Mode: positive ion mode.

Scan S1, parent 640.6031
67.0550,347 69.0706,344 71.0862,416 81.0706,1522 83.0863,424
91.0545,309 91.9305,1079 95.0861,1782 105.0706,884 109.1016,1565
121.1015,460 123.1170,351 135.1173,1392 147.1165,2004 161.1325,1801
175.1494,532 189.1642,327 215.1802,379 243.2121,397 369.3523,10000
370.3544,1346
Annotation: Assigned ions: 369.3523 C27H45+, 161.1325 C12H17+, 147.1165 C11H15+, 95.0861 C7H11+. cholesteryl ester; CE 16:1; C43H74O2; [M+NH4]+. Observed at 16.9 min.

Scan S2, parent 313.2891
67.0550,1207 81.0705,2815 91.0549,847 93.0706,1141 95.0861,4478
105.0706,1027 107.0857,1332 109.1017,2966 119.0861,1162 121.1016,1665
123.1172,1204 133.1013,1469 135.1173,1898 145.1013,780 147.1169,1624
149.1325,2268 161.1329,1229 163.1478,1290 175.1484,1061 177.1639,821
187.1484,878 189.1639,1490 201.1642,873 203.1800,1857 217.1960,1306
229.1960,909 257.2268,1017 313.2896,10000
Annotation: Assigned ions: 203.1800 C15H23+, 149.1325 C11H17+, 135.1173 C10H15+, 109.1017 C8H13+, 95.0861 C7H11+, 81.0705 C6H9+. Composition C23H37+; not identified further. Confidence 0.90. Observed at 16.9 min.

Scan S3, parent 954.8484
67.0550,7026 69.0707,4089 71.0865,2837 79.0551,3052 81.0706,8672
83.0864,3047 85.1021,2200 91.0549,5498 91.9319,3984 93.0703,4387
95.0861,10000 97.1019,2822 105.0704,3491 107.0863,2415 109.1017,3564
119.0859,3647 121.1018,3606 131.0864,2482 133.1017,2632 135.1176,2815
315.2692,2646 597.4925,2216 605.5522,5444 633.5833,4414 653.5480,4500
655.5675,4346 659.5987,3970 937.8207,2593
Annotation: Fragments: 95.0861 C7H11+, 81.0706 C6H9+, 67.0550 C5H7+. Level 3: TG 58:5 | C61H108O6 | [M+NH4]+. Observed at 16.9 min.

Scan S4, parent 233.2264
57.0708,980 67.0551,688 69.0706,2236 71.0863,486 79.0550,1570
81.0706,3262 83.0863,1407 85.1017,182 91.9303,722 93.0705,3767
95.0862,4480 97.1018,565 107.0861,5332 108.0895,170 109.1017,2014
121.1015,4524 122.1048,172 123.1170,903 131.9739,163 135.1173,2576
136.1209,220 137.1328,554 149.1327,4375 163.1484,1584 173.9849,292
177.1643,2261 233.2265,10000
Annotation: Fragments: 121.1015 C9H13+, 107.0861 C8H11+, 95.0862 C7H11+. Composition C17H29+; not identified further. Confidence 1.00. Observed at 16.9 min.
Chance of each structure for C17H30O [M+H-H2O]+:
heptadeca-7,9,12-trien-6-ol, CCCCC=CCC=CC=CC(O)CCCCC, p=11%
C=CCCCCCC(O)C=CC=CCCCCC (in silico), p=4%
not listed, p=85%

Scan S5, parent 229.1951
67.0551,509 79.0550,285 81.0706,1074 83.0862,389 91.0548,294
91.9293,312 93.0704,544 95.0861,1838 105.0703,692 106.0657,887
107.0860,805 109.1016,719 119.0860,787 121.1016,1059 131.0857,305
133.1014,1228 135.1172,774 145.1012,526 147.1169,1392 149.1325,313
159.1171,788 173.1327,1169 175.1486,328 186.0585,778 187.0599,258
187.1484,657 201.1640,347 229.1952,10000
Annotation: Peaks explained: 147.1169 C11H15+, 133.1014 C10H13+, 95.0861 C7H11+. Composition C17H25+; not identified further. Confidence 0.99. Observed at 16.9 min.

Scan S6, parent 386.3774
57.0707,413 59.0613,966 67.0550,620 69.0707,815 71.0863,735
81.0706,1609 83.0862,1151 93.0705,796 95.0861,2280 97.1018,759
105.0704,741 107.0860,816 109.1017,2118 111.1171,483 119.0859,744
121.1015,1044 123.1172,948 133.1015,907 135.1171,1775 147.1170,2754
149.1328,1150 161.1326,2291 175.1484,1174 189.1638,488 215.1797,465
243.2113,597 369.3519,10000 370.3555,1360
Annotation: Peaks explained: 369.3519 C27H45+, 161.1326 C12H17+, 147.1170 C11H15+, 95.0861 C7H11+. Composition C27H48N+; not identified further. Likely class: Steroids and steroid derivatives. Confidence 1.00. Observed at 16.9 min.

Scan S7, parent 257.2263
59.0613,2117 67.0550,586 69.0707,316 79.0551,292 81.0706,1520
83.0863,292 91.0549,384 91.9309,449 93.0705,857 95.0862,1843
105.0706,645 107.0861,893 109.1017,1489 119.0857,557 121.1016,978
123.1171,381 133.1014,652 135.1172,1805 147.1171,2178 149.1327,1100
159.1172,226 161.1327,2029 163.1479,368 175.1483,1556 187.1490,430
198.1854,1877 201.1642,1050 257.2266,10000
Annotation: Peaks explained: 161.1327 C12H17+, 147.1171 C11H15+, 95.0862 C7H11+. Composition C19H29+; not identified further. Confidence 0.97. Observed at 16.9 min.
Chance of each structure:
CC12C=CCC1C1CC=C3CCCCC3(C)C1CC2 as [M+H]+, p=21%
Androstenol, CC12C=CCC1C1CCC3CC(O)CCC3(C)C1CC2 as [M+H-H2O]+, p=7%
Androstane-3,17-diol, CC12CCC3C(CCC4CC(O)CCC43C)C1CCC2O as [M+H-2H2O]+, p=6%
CC12CCCC=C1CCC1C2CCC2(C)C(O)CCC12 as [M+H-H2O]+, p=4%
not listed, p=62%

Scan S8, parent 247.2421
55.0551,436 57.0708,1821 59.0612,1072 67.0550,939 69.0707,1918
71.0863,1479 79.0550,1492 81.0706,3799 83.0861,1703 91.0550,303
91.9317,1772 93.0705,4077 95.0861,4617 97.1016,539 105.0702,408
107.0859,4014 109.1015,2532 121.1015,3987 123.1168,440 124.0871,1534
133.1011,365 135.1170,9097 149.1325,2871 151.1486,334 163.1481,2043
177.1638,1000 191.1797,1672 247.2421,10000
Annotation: Peaks explained: 135.1170 C10H15+, 95.0861 C7H11+, 93.0705 C7H9+. Composition C18H31+; not identified further. Confidence 1.00. Observed at 16.9 min.

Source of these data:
Source: Homo sapiens
MS platform: Q-Exactive
Preparation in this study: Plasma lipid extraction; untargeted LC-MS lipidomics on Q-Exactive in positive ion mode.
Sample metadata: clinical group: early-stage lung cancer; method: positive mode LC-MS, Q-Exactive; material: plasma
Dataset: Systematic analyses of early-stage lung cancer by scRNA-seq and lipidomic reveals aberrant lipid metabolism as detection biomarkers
